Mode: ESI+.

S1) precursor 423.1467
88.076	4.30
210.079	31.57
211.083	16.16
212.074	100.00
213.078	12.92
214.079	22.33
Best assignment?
Unassigned. It comes off at 1.3 min.

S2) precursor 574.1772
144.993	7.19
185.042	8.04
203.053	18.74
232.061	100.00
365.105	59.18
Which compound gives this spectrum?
Not annotated. It comes off at 1.4 min.

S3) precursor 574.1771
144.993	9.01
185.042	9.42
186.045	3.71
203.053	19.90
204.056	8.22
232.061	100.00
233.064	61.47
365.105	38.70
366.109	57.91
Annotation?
No confident match or formula. It comes off at 1.4 min.

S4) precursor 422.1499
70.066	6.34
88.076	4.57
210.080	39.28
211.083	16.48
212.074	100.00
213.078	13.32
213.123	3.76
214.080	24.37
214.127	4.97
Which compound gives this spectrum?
No annotation. It comes off at 1.5 min.

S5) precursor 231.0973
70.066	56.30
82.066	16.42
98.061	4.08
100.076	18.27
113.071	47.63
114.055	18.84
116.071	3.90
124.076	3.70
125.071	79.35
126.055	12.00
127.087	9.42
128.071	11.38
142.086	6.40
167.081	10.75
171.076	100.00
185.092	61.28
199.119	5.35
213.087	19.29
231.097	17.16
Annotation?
Peaks explained: 213.087 C9H13N2O4+, 185.092 C8H13N2O3+, 171.076 C7H11N2O3+, 125.071 C6H9N2O+, 113.071 C5H9N2O+, 70.066 C4H8N+. Ion formula C9H15N2O5+; adduct and structure open. It comes off at 1.5 min.

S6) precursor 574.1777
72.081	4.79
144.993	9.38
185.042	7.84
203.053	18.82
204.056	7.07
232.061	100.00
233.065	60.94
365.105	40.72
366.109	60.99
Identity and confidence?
Unassigned. It comes off at 1.5 min.

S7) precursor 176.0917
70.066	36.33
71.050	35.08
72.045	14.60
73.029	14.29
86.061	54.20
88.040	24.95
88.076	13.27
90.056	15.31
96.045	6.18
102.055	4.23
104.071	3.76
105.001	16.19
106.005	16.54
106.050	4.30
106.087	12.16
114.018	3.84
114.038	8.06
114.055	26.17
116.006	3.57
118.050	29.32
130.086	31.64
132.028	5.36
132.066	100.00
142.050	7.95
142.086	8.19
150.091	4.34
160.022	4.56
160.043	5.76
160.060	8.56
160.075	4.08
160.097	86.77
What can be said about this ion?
Peaks explained: 132.066 C5H10NO3+, 86.061 C4H8NO+. C7H14NO4+; most likely C7H13NO4 as [M+H]+. No structure assigned. It comes off at 1.5 min.

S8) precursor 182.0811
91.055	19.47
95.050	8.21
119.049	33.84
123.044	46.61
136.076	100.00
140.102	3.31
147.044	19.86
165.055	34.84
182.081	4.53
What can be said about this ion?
Ion formula C9H12NO3+; adduct and structure open. It comes off at 1.6 min.

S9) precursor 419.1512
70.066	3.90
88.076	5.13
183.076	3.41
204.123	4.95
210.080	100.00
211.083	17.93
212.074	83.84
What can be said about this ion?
Ion formula C14H31N2O8S2+; adduct and structure open. It comes off at 1.6 min.

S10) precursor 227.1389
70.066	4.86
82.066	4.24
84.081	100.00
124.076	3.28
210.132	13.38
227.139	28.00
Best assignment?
Fragment formulas: 84.081 C5H10N+, 82.066 C5H8N+, 70.066 C4H8N+. C11H19N2O3+; most likely C11H18N2O3 as [M+H]+. No structure assigned. It comes off at 1.7 min.
Possible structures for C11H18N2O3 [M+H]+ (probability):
  1-(piperidine-2-carbonyl)pyrrolidine-2-carboxylic acid, O=C(O)C1CCCN1C(=O)C1CCCCN1 0.45
  CC1CCNC1C(=O)N1CCCC1C(=O)O 0.04
  not listed 0.51

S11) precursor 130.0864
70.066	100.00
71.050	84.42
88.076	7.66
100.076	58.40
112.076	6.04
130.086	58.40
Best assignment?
Fragments: 112.076 C6H10NO+, 100.076 C5H10NO+, 88.076 C4H10NO+, 71.050 C4H7O+, 70.066 C4H8N+. Ion formula C6H12NO2+; adduct and structure open. It comes off at 1.8 min.
Possible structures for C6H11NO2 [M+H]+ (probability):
  4-Acetamidobutanal, CC(=O)NCCCC=O 0.24
  not listed 0.76

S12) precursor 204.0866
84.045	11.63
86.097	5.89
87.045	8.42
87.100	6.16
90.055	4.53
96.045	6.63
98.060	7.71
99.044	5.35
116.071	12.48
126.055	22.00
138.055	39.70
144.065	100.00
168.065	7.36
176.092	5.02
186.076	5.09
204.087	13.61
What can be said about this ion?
Peaks explained: 144.065 C6H10NO3+, 138.055 C7H8NO2+. Ion formula C8H14NO5+; adduct and structure open. It comes off at 1.8 min.

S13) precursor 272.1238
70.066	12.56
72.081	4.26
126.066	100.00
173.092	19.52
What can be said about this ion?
Fragments: 173.092 C7H13N2O3+, 126.066 C5H8N3O+, 70.066 C4H8N+. C11H18N3O5+; most likely C11H17N3O5 as [M+H]+. No structure assigned. It comes off at 1.9 min.

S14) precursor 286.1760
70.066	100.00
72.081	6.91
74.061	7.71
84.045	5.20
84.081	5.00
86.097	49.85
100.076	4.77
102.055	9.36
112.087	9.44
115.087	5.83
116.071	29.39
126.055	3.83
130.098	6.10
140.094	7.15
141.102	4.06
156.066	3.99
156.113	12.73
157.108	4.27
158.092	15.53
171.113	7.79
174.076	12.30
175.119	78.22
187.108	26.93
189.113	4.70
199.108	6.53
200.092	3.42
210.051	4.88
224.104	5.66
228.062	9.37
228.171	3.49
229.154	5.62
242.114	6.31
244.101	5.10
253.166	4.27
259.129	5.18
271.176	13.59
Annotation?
Peaks explained: 86.097 C5H12N+, 70.066 C4H8N+. C13H24N3O4+; most likely C13H23N3O4 as [M+H]+. No structure assigned. It comes off at 1.9 min.

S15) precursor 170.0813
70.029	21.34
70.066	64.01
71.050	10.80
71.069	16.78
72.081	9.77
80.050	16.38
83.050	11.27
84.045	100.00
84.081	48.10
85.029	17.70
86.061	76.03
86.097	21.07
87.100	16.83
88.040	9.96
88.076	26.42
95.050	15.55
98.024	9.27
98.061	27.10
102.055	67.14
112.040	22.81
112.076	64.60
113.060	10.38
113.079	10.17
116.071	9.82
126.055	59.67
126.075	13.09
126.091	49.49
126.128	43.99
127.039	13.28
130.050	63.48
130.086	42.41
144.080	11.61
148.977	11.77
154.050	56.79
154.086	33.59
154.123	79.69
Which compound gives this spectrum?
Main product ions: 130.050 C5H8NO3+, 112.076 C6H10NO+, 102.055 C4H8NO2+, 86.061 C4H8NO+, 84.045 C4H6NO+, 70.066 C4H8N+. Ion formula C8H12NO3+; adduct and structure open. It comes off at 2.0 min.

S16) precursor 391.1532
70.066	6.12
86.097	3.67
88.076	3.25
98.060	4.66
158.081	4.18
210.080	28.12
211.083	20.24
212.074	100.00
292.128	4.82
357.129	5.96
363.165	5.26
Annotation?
Not annotated. It comes off at 2.0 min.

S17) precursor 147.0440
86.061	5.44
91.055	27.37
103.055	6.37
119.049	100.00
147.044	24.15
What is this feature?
Peaks explained: 119.049 C8H7O+, 103.055 C8H7+, 91.055 C7H7+. Ion formula C9H7O2+; adduct and structure open. It comes off at 2.1 min.

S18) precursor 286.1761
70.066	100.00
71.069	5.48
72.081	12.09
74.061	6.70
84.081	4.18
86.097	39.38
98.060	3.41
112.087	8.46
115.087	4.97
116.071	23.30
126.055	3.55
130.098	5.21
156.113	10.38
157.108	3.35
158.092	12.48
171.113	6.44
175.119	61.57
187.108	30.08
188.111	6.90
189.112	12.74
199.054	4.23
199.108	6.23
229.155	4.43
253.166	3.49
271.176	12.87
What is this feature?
C13H24N3O4+; most likely C13H23N3O4 as [M+H]+. No structure assigned. It comes off at 2.1 min.

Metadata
Species: Streptomyces clavuligerus
Sample metadata: strain: ATCC 27064
Title: Streptomyces clavuligerus Lab
